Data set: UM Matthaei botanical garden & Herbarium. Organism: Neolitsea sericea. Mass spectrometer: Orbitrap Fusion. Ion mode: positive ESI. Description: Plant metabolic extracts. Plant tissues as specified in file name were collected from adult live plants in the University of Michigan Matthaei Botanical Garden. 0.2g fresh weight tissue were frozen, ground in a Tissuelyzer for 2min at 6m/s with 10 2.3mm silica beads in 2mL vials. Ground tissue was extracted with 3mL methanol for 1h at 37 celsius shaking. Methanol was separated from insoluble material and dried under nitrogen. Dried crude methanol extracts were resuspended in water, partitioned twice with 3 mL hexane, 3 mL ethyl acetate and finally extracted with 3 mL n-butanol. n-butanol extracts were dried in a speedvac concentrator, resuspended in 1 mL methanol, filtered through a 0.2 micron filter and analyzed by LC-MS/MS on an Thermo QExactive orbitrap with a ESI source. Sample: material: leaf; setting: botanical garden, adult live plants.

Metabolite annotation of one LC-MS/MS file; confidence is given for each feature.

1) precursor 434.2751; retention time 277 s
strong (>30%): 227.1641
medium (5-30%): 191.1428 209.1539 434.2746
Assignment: Ion formula C21H40NO8+; adduct and structure open. Estimated probability 0.97.
Peaks:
  191.1428 = C13H19O+
  209.1539 = C13H21O2+
  227.1641 = C13H23O3+
  434.2746 = C21H40NO8+ (precursor)

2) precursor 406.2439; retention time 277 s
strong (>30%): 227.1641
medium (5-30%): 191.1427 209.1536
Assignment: C19H36NO8+; most likely C19H32O8 as [M+NH4]+. No structure assigned. Estimated probability 0.97.
Peaks:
  191.1427 = C13H19O+
  209.1536 = C13H21O2+ (loss of C6H15NO6)
  227.1641 = C13H23O3+ (loss of C6H13NO5)

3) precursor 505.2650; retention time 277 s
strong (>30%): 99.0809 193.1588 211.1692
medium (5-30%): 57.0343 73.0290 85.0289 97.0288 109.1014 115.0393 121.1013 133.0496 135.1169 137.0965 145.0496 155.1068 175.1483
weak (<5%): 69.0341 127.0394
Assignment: Ion formula C24H41O11+; adduct and structure open. Estimated probability 0.99.
Peaks:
  57.0343 = C3H5O+
  69.0341 = C4H5O+
  73.0290 = C3H5O2+
  85.0289 = C4H5O2+
  97.0288 = C5H5O2+
  99.0809 = C6H11O+
  109.1014 = C8H13+
  115.0393 = C5H7O3+
  121.1013 = C9H13+
  127.0394 = C6H7O3+
  133.0496 = C5H9O4+
  135.1169 = C10H15+
  137.0965 = C9H13O+
  145.0496 = C6H9O4+
  155.1068 = C9H15O2+
  175.1483 = C13H19+
  193.1588 = C13H21O+
  211.1692 = C13H23O2+

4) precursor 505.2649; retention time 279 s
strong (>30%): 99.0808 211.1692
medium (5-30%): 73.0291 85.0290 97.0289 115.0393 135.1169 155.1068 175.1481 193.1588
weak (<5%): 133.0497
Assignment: Ion formula C24H41O11+; adduct and structure open. Estimated probability 0.99.
Peaks:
  73.0291 = C3H5O2+
  85.0290 = C4H5O2+
  97.0289 = C5H5O2+
  99.0808 = C6H11O+
  115.0393 = C5H7O3+
  133.0497 = C5H9O4+
  135.1169 = C10H15+
  155.1068 = C9H15O2+
  175.1481 = C13H19+
  193.1588 = C13H21O+
  211.1692 = C13H23O2+

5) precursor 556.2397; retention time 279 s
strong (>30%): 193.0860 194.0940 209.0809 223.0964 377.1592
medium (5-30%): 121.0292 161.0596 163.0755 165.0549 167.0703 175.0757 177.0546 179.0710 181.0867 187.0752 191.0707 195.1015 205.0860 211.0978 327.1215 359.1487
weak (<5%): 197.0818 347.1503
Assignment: C26H38NO12+; most likely C26H34O12 as [M+NH4]+. No structure assigned. Estimated probability 0.98.
Peaks:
  121.0292 = C7H5O2+
  161.0596 = C10H9O2+
  163.0755 = C10H11O2+
  165.0549 = C9H9O3+
  167.0703 = C9H11O3+
  175.0757 = C11H11O2+
  177.0546 = C10H9O3+
  179.0710 = C10H11O3+
  181.0867 = C10H13O3+
  187.0752 = C12H11O2+
  191.0707 = C11H11O3+
  193.0860 = C11H13O3+
  194.0940 = C11H14O3+•
  195.1015 = C11H15O3+
  197.0818 = C10H13O4+
  205.0860 = C12H13O3+
  209.0809 = C11H13O4+
  223.0964 = C12H15O4+
  347.1503 = C19H23O6+
  359.1487 = C20H23O6+ (loss of C6H15NO6)
  377.1592 = C20H25O7+ (loss of C6H13NO5)
Possible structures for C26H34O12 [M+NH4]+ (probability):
  COc1cc(C2Oc3cc(CCCO)cc(OC4OC(CO)C(O)C(O)C4O)c3OC2C)cc(OC)c1O: 0.44
  COc1cc(C2Oc3cc(CCCO)cc(OC4(O)OCC(CO)C(O)C4O)c3OC2C)cc(OC)c1O: 0.18
  something else: 0.38

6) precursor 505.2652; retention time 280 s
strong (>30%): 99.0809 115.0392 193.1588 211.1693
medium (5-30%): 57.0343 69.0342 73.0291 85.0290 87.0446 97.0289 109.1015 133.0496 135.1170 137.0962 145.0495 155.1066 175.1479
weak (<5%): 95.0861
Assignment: Ion formula C24H41O11+; adduct and structure open. Estimated probability 0.99.
Peaks:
  57.0343 = C3H5O+
  69.0342 = C4H5O+
  73.0291 = C3H5O2+
  85.0290 = C4H5O2+
  87.0446 = C4H7O2+
  95.0861 = C7H11+
  97.0289 = C5H5O2+
  99.0809 = C6H11O+
  109.1015 = C8H13+
  115.0392 = C5H7O3+
  133.0496 = C5H9O4+
  135.1170 = C10H15+
  137.0962 = C9H13O+
  145.0495 = C6H9O4+
  155.1066 = C9H15O2+
  175.1479 = C13H19+
  193.1588 = C13H21O+
  211.1693 = C13H23O2+

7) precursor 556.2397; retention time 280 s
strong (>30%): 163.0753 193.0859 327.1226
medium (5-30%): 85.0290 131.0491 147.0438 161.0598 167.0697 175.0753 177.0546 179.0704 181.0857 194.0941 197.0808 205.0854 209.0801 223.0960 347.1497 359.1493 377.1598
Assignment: C26H38NO12+; most likely C26H34O12 as [M+NH4]+. No structure assigned. Estimated probability 0.95.
Peaks:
  85.0290 = C4H5O2+
  131.0491 = C9H7O+
  147.0438 = C9H7O2+
  161.0598 = C10H9O2+
  163.0753 = C10H11O2+
  167.0697 = C9H11O3+
  175.0753 = C11H11O2+
  177.0546 = C10H9O3+
  179.0704 = C10H11O3+
  181.0857 = C10H13O3+
  193.0859 = C11H13O3+
  194.0941 = C11H14O3+•
  197.0808 = C10H13O4+
  205.0854 = C12H13O3+
  209.0801 = C11H13O4+
  223.0960 = C12H15O4+
  347.1497 = C19H23O6+
  359.1493 = C20H23O6+ (loss of C6H15NO6)
  377.1598 = C20H25O7+ (loss of C6H13NO5)

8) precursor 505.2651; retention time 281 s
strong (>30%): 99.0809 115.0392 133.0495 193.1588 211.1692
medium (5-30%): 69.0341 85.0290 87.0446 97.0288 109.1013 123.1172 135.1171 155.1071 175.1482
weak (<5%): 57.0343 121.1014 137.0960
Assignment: Ion formula C24H41O11+; adduct and structure open. Estimated probability 0.99.
Peaks:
  57.0343 = C3H5O+
  69.0341 = C4H5O+
  85.0290 = C4H5O2+
  87.0446 = C4H7O2+
  97.0288 = C5H5O2+
  99.0809 = C6H11O+
  109.1013 = C8H13+
  115.0392 = C5H7O3+
  121.1014 = C9H13+
  123.1172 = C9H15+
  133.0495 = C5H9O4+
  135.1171 = C10H15+
  137.0960 = C9H13O+
  155.1071 = C9H15O2+
  175.1482 = C13H19+
  193.1588 = C13H21O+
  211.1692 = C13H23O2+

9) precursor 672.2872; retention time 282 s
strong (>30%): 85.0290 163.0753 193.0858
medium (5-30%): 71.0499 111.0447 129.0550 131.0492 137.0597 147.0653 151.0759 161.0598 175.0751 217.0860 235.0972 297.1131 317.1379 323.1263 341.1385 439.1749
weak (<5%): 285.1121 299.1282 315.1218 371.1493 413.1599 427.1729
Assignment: C31H46NO15+; most likely C31H42O15 as [M+NH4]+. No structure assigned. Estimated probability 0.98.
Peaks:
  71.0499 = C4H7O+
  85.0290 = C4H5O2+
  111.0447 = C6H7O2+
  129.0550 = C6H9O3+
  131.0492 = C9H7O+
  137.0597 = C8H9O2+
  147.0653 = C6H11O4+
  151.0759 = C9H11O2+
  161.0598 = C10H9O2+
  163.0753 = C10H11O2+
  175.0751 = C11H11O2+
  193.0858 = C11H13O3+
  217.0860 = C13H13O3+
  235.0972 = C13H15O4+
  285.1121 = C17H17O4+
  297.1131 = C18H17O4+
  299.1282 = C18H19O4+
  317.1379 = C18H21O5+
  341.1385 = C20H21O5+
  371.1493 = C21H23O6+

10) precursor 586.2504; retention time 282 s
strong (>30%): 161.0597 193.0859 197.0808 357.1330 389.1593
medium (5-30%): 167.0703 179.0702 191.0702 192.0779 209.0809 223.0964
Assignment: C27H40NO13+; most likely C27H36O13 as [M+NH4]+. No structure assigned. Estimated probability 0.99.
Peaks:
  161.0597 = C10H9O2+
  167.0703 = C9H11O3+
  179.0702 = C10H11O3+
  191.0702 = C11H11O3+
  192.0779 = C11H12O3+•
  193.0859 = C11H13O3+
  197.0808 = C10H13O4+
  209.0809 = C11H13O4+
  223.0964 = C12H15O4+
  389.1593 = C21H25O7+ (loss of C6H15NO6)

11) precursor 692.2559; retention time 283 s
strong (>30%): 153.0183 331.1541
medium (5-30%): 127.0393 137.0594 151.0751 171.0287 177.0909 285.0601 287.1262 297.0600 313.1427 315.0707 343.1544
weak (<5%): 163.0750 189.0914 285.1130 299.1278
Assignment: C33H42NO15+; most likely C33H38O15 as [M+NH4]+. No structure assigned. Estimated probability 0.99.
Peaks:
  127.0393 = C6H7O3+
  137.0594 = C8H9O2+
  151.0751 = C9H11O2+
  153.0183 = C7H5O4+
  163.0750 = C10H11O2+
  171.0287 = C7H7O5+
  177.0909 = C11H13O2+
  189.0914 = C12H13O2+
  285.0601 = C12H13O8+
  285.1130 = C17H17O4+
  297.0600 = C13H13O8+
  299.1278 = C18H19O4+
  313.1427 = C19H21O4+
  315.0707 = C13H15O9+
  331.1541 = C19H23O5+
  343.1544 = C20H23O5+

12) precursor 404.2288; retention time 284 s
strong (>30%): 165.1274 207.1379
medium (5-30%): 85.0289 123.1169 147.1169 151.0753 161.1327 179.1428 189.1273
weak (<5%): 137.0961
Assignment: C19H34NO8+; most likely C19H30O8 as [M+NH4]+. No structure assigned. Estimated probability 0.99.
Peaks:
  85.0289 = C4H5O2+
  123.1169 = C9H15+
  137.0961 = C9H13O+
  147.1169 = C11H15+
  151.0753 = C9H11O2+
  161.1327 = C12H17+
  165.1274 = C11H17O+
  179.1428 = C12H19O+
  189.1273 = C13H17O+
  207.1379 = C13H19O2+ (loss of C6H15NO6)
Possible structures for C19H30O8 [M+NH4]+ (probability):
  CC(=O)CCC1=C(C)C(=O)C(OC2OC(CO)C(O)C(O)C2O)CC1(C)C: 0.07
  CC(=O)C=CC12OC1(C)CC(OC1OC(CO)C(O)C(O)C1O)CC2(C)C: 0.03
  something else: 0.90

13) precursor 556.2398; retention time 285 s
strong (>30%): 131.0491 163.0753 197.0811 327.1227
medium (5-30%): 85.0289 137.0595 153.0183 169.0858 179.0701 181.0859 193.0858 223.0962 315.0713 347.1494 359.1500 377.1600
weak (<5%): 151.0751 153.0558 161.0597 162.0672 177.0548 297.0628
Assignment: C26H38NO12+; most likely C26H34O12 as [M+NH4]+. No structure assigned. Class: Lignan glycosides. Estimated probability 0.97.
Peaks:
  85.0289 = C4H5O2+
  131.0491 = C9H7O+
  137.0595 = C8H9O2+
  151.0751 = C9H11O2+
  153.0183 = C7H5O4+
  161.0597 = C10H9O2+
  163.0753 = C10H11O2+
  169.0858 = C9H13O3+
  177.0548 = C10H9O3+
  179.0701 = C10H11O3+
  181.0859 = C10H13O3+
  193.0858 = C11H13O3+
  197.0811 = C10H13O4+
  223.0962 = C12H15O4+
  315.0713 = C13H15O9+
  347.1494 = C19H23O6+
  359.1500 = C20H23O6+ (loss of C6H15NO6)
  377.1600 = C20H25O7+ (loss of C6H13NO5)

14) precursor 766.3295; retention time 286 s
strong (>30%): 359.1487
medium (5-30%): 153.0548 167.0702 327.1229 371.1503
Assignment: C37H52NO16+; most likely C37H48O16 as [M+NH4]+. No structure assigned. Class: 2-arylbenzofuran flavonoids. Estimated probability 0.98.
Peaks:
  153.0548 = C8H9O3+
  167.0702 = C9H11O3+
  327.1229 = C19H19O5+
  359.1487 = C20H23O6+
  371.1503 = C21H23O6+

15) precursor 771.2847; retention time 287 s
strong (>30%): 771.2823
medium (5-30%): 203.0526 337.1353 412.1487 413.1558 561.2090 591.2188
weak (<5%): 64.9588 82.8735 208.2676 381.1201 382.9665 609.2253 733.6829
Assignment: C37H48NaO16+; most likely C37H48O16 as [M+Na]+. No structure assigned. Estimated probability 0.94.
Peaks:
  203.0526 = C6H12NaO6+
  412.1487 = C21H25NaO7+•
  561.2090 = C30H34NaO9+
  591.2188 = C31H36NaO10+ (loss of C6H12O6)
  771.2823 = C37H48NaO16+ (precursor)
Possible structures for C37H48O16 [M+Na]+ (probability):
  COc1cc(C(OC2OC(CO)C(O)C(O)C2O)C(CO)Oc2c(OC)cc(C3Oc4c(OC)cc(CCCO)cc4C3CO)cc2OC)ccc1O (in silico): 0.11
  COc1cc(C(O)C(COC2OC(CO)C(O)C(O)C2O)Oc2c(OC)cc(C3Oc4c(OC)cc(CCCO)cc4C3CO)cc2OC)ccc1O (in silico): 0.04
  COc1cc(CC2COC(c3cc(OC)c(OC(CO)C(OC4OC(CO)C(O)C(O)C4O)c4ccc(O)c(OC)c4)c(OC)c3)C2CO)ccc1O (in silico): 0.03
  something else: 0.82

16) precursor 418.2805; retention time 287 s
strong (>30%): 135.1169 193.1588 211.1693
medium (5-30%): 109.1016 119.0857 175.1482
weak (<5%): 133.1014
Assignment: Ion formula C21H40NO7+; adduct and structure open. Estimated probability 0.94.
Peaks:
  109.1016 = C8H13+
  119.0857 = C9H11+
  133.1014 = C10H13+
  135.1169 = C10H15+
  175.1482 = C13H19+
  193.1588 = C13H21O+
  211.1693 = C13H23O2+

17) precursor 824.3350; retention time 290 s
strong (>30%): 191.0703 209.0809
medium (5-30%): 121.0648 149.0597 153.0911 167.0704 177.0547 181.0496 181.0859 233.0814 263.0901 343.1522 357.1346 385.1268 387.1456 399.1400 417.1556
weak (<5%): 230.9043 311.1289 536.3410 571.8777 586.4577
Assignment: C39H54NO18+; most likely C39H50O18 as [M+NH4]+. No structure assigned. Estimated probability 0.97.
Peaks:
  121.0648 = C8H9O+
  149.0597 = C9H9O2+
  153.0911 = C9H13O2+
  167.0704 = C9H11O3+
  177.0547 = C10H9O3+
  181.0496 = C9H9O4+
  181.0859 = C10H13O3+
  191.0703 = C11H11O3+
  209.0809 = C11H13O4+
  233.0814 = C13H13O4+
  311.1289 = C19H19O4+
  357.1346 = C20H21O6+
  417.1556 = C22H25O8+
Possible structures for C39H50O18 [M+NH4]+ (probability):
  COc1cc(C2OCC3C(c4cc(OC)c(OC(CO)C(O)c5cc(OC)c(OC6OC(CO)C(O)C(O)C6O)c(OC)c5)c(OC)c4)OCC23)cc(OC)c1O: 0.09
  COc1cc(C(O)C(CO)Oc2c(OC)cc(C3OCC4C(c5cc(OC)c(OC6OC(CO)C(O)C(O)C6O)c(OC)c5)OCC34)cc2OC)cc(OC)c1O: 0.07
  something else: 0.84

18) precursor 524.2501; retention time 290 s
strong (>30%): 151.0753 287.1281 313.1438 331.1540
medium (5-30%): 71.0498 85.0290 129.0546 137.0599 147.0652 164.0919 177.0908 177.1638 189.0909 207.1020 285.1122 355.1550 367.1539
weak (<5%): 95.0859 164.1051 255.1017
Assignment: C26H34O10, [M+NH4]+: Icariside E4 or an isomer (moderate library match). COc1cc(C2Oc3c(OC)cc(CCCO)cc3C2CO)ccc1OC1OC(C)C(O)C(O)C1O.
Peaks:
  71.0498 = C4H7O+
  85.0290 = C4H5O2+
  129.0546 = C6H9O3+
  137.0599 = C8H9O2+
  147.0652 = C6H11O4+
  151.0753 = C9H11O2+
  164.0919 = C6H14NO4+
  177.0908 = C11H13O2+
  287.1281 = C17H19O4+
  313.1438 = C19H21O4+
  331.1540 = C19H23O5+ (loss of C7H15NO5)
